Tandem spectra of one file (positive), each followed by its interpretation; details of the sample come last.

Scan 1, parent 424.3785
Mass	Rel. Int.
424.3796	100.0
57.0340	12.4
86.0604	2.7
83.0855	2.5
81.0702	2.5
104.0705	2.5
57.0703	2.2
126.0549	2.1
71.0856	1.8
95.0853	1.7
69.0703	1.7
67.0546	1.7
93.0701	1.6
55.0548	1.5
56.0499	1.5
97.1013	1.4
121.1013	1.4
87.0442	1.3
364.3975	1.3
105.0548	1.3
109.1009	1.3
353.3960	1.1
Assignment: Best ion formula, uncertain: C26H50NO3+. Confidence 0.80. Eluted at 511 s.
Peaks:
- 424.3796 precursor
- 126.0549 C6H8NO2+
- 121.1013 C9H13+
- 109.1009 C8H13+
- 105.0548 C4H9O3+
- 104.0705 C4H10NO2+
- 97.1013 C7H13+
- 95.0853 C7H11+
- 93.0701 C7H9+
- 87.0442 C4H7O2+
- 86.0604 C4H8NO+
- 83.0855 C6H11+
- 81.0702 C6H9+
- 71.0856 C5H11+
- 69.0703 C5H9+
- 67.0546 C5H7+
- 57.0703 C4H9+
- 57.0340 C3H5O+
- 56.0499 C3H6N+
- 55.0548 C4H7+

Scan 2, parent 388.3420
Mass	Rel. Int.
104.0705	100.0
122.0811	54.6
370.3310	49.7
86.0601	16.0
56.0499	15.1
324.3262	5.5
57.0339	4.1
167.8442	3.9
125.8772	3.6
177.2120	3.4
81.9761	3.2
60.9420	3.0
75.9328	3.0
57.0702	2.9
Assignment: Likely formula C22H45NO4 ([M+H]+, ion C22H46NO4+). Confidence 0.98. Eluted at 474 s.
Peaks:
- 370.3310 C22H44NO3+
- 324.3262 C21H42NO+
- 122.0811 C4H12NO3+
- 104.0705 C4H10NO2+
- 86.0601 C4H8NO+
- 57.0339 C3H5O+
- 56.0499 C3H6N+
Possible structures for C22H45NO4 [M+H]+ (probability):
- [bis(2-hydroxyethyl)amino] octadecanoate, CCCCCCCCCCCCCCCCCC(=O)ON(CCO)CCO (17%)
- [2-amino-3-hydroxy-2-(hydroxymethyl)propyl] octadecanoate, CCCCCCCCCCCCCCCCCC(=O)OCC(N)(CO)CO (15%)
- not listed (68%)

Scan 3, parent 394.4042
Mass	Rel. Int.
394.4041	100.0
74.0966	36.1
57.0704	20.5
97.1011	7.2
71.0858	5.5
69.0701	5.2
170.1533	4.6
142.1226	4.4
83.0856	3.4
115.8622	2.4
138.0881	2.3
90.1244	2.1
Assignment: Likely formula C26H51NO ([M+H]+, ion C26H52NO+). Likely class: Fatty Acyls. Confidence 0.97. Eluted at 582 s.
Peaks:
- 394.4041 precursor
- 170.1533 C10H20NO+
- 142.1226 C8H16NO+
- 97.1011 C7H13+
- 83.0856 C6H11+
- 74.0966 C4H12N+
- 71.0858 C5H11+
- 69.0701 C5H9+
- 57.0704 C4H9+
Possible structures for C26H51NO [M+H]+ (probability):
- N-butyldocos-13-enamide, CCCCCCCCC=CCCCCCCCCCCCC(=O)NCCCC (46%)
- not listed (54%)

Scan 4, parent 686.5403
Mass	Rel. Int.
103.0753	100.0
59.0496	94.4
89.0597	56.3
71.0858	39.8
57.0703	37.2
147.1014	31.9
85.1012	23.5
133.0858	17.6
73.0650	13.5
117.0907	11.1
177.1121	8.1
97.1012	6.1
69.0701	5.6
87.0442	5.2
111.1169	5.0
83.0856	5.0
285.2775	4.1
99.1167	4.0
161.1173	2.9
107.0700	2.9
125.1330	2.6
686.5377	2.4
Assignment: Likely formula C35H72O11 ([M+NH4]+, ion C35H76NO11+). Confidence 0.99. Eluted at 499 s.
Peaks:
- 686.5377 precursor
- 177.1121 C8H17O4+
- 147.1014 C7H15O3+
- 133.0858 C6H13O3+
- 117.0907 C6H13O2+
- 111.1169 C8H15+
- 103.0753 C5H11O2+
- 99.1167 C7H15+
- 97.1012 C7H13+
- 89.0597 C4H9O2+
- 87.0442 C4H7O2+
- 85.1012 C6H13+
- 83.0856 C6H11+
- 73.0650 C4H9O+
- 71.0858 C5H11+
- 69.0701 C5H9+
- 59.0496 C3H7O+
- 57.0703 C4H9+
Possible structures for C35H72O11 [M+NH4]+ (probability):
- CCCCCCCCCCCCCCOCCOCCOCCOCCOCCOCCOCCOCCOCCOCCOC (in silico) (19%)
- CCCCCCCCCCCCCCCOCCOCCOCCOCCOCCOCCOCCOCCOCCOCCO (5%)
- not listed (76%)

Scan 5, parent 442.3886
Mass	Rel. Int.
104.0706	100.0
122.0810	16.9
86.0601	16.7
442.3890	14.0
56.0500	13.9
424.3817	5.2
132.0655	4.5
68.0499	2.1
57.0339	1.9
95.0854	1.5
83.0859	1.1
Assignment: Likely formula C26H51NO4 ([M+H]+, ion C26H52NO4+). Confidence 0.98. Eluted at 497 s.
Peaks:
- 442.3890 precursor
- 132.0655 C5H10NO3+
- 122.0810 C4H12NO3+
- 104.0706 C4H10NO2+
- 86.0601 C4H8NO+
- 56.0500 C3H6N+

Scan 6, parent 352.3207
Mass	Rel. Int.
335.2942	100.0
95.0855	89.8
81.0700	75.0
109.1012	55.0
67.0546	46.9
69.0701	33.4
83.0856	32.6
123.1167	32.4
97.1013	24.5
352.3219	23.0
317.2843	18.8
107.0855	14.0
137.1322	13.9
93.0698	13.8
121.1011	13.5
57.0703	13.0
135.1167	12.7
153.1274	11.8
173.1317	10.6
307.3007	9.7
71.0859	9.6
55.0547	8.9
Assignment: The ion is C22H42NO2+. Confidence 1.00. Eluted at 456 s.
Peaks:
- 352.3219 precursor
- 335.2942 C22H39O2+
- 317.2843 C22H37O+
- 173.1317 C13H17+
- 153.1274 C10H17O+
- 137.1322 C10H17+
- 135.1167 C10H15+
- 123.1167 C9H15+
- 121.1011 C9H13+
- 109.1012 C8H13+
- 107.0855 C8H11+
- 97.1013 C7H13+
- 95.0855 C7H11+
- 93.0698 C7H9+
- 83.0856 C6H11+
- 81.0700 C6H9+
- 71.0859 C5H11+
- 69.0701 C5H9+
- 67.0546 C5H7+
- 57.0703 C4H9+
- 55.0547 C4H7+

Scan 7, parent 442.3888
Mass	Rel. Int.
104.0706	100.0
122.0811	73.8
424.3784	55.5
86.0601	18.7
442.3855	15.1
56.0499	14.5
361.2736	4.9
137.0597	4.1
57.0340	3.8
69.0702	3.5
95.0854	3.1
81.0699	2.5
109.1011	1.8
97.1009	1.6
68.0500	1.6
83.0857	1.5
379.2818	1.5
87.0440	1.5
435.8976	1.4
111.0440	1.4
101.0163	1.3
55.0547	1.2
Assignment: Likely formula C26H51NO4 ([M+H]+, ion C26H52NO4+). Confidence 0.97. Eluted at 520 s.
Peaks:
- 442.3855 precursor
- 424.3784 C26H50NO3+
- 137.0597 C8H9O2+
- 122.0811 C4H12NO3+
- 104.0706 C4H10NO2+
- 86.0601 C4H8NO+
- 56.0499 C3H6N+

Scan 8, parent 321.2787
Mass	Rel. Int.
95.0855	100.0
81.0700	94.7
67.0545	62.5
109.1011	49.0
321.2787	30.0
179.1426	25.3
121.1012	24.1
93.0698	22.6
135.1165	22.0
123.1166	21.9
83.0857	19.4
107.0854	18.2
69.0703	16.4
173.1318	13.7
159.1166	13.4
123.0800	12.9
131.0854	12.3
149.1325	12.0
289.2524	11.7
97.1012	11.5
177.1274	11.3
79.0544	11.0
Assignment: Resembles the [M+H]+ spectrum of FA 18:3 (m/z 279.2319); the precursor differs by +C3H6. So [M+H]+ of C21H36O2. Suggests C3H6 more (longer chain). The formula is firmer than the structure. Eluted at 482 s.
Peaks:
- 321.2787 precursor
- 179.1426 C12H19O+
- 177.1274 C12H17O+
- 173.1318 C13H17+
- 159.1166 C12H15+
- 149.1325 C11H17+
- 135.1165 C10H15+
- 131.0854 C10H11+
- 123.1166 C9H15+
- 123.0800 C8H11O+
- 121.1012 C9H13+
- 109.1011 C8H13+
- 107.0854 C8H11+
- 97.1012 C7H13+
- 95.0855 C7H11+
- 93.0698 C7H9+
- 83.0857 C6H11+
- 81.0700 C6H9+
- 79.0544 C6H7+
- 69.0703 C5H9+
- 67.0545 C5H7+

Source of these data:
Source given for the study: environmental samples
Mass spectrometer: Q Exactive
Study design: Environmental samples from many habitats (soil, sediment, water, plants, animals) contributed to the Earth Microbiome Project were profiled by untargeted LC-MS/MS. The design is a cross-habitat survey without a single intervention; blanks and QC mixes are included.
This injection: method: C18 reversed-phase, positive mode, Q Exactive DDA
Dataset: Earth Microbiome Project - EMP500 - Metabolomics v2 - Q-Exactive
